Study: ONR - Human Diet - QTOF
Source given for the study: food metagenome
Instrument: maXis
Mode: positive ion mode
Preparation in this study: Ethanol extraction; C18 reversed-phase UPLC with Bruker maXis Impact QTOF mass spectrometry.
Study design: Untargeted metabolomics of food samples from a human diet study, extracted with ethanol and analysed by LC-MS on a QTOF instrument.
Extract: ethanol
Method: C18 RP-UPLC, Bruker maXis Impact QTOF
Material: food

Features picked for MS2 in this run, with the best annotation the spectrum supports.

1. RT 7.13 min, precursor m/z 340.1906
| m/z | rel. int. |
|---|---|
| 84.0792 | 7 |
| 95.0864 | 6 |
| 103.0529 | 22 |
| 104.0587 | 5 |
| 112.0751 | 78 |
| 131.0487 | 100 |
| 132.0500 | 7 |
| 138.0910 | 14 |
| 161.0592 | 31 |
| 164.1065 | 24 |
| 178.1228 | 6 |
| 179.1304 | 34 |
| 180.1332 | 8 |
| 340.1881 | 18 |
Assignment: Peaks explained: 161.0592 C10H9O2+, 131.0487 C9H7O+, 112.0751 C6H10NO+. Composition C21H26NO3+; not identified further. Class: Benzodioxoles.

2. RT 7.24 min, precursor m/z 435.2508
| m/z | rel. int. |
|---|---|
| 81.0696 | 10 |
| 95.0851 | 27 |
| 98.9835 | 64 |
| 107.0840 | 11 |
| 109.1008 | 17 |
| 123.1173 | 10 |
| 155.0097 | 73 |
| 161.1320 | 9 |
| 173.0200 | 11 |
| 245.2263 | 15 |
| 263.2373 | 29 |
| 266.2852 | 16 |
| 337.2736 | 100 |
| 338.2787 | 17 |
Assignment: Main product ions: 337.2736 C21H37O3+, 155.0097 C3H8O5P+, 98.9835 H4O4P+. Likely formula C21H39O7P ([M+H]+, ion C21H40O7P+). Class: Glycerophospholipids.

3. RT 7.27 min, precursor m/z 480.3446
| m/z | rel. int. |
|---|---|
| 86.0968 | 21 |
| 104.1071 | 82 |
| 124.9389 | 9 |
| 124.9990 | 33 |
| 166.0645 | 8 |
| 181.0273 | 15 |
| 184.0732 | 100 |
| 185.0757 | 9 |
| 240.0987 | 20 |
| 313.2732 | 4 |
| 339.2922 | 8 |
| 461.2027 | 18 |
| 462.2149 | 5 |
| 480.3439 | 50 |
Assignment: Fragments: 184.0732 C5H15NO4P+, 124.9990 C2H6O4P+, 104.1071 C5H14NO+. Likely formula C24H50NO6P ([M+H]+, ion C24H51NO6P+). Class: Glycerophospholipids.

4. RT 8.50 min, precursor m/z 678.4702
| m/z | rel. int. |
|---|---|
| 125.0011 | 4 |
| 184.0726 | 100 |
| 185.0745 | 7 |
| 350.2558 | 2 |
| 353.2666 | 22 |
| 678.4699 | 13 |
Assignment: Peaks explained: 353.2666 C21H37O4+, 184.0726 C5H15NO4P+. Likely formula C35H68NO9P ([M+H]+, ion C35H69NO9P+). Class: Glycerophospholipids.

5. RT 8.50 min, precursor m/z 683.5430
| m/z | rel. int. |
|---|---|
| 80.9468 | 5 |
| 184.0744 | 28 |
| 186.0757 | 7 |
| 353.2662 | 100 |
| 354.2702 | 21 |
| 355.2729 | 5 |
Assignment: Composition C38H76NaO8+; not identified further.

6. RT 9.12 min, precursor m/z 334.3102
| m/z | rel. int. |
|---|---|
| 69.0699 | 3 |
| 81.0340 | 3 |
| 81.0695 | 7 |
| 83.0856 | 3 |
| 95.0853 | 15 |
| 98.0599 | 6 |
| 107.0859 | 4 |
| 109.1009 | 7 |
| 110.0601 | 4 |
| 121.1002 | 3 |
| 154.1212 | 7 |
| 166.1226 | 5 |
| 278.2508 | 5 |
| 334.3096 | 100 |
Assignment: Composition C22H40NO+; not identified further.

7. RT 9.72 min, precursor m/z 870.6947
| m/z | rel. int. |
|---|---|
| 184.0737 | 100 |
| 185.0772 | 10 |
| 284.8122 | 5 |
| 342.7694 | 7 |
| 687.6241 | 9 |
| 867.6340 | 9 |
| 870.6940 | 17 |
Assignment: PC 42:2, C50H96NO8P, [M+H]+; phosphatidylcholine by its class-specific fragments.

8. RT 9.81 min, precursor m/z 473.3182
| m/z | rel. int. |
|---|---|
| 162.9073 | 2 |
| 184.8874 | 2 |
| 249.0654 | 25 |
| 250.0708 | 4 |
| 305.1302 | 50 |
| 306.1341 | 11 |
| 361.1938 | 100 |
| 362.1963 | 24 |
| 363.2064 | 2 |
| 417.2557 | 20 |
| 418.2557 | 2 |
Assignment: Likely formula C29H45O3P ([M+H]+, ion C29H46O3P+). Class: Benzene and substituted derivatives.
Possible structures for C29H45O3P [M+H]+ (probability): CC(C)(C)c1ccc(OP(C)(=O)Oc2ccc(C(C)(C)C)cc2C(C)(C)C)c(C(C)(C)C)c1 (0.25) | bis(2,4-ditert-butylphenyl) methyl phosphite, COP(Oc1ccc(C(C)(C)C)cc1C(C)(C)C)Oc1ccc(C(C)(C)C)cc1C(C)(C)C (0.14) | Cc1cc(C(C)(C)C)c(OP(O)Oc2ccc(C(C)(C)C)cc2C(C)(C)C)c(C(C)(C)C)c1 (0.11) | none of these (0.50)
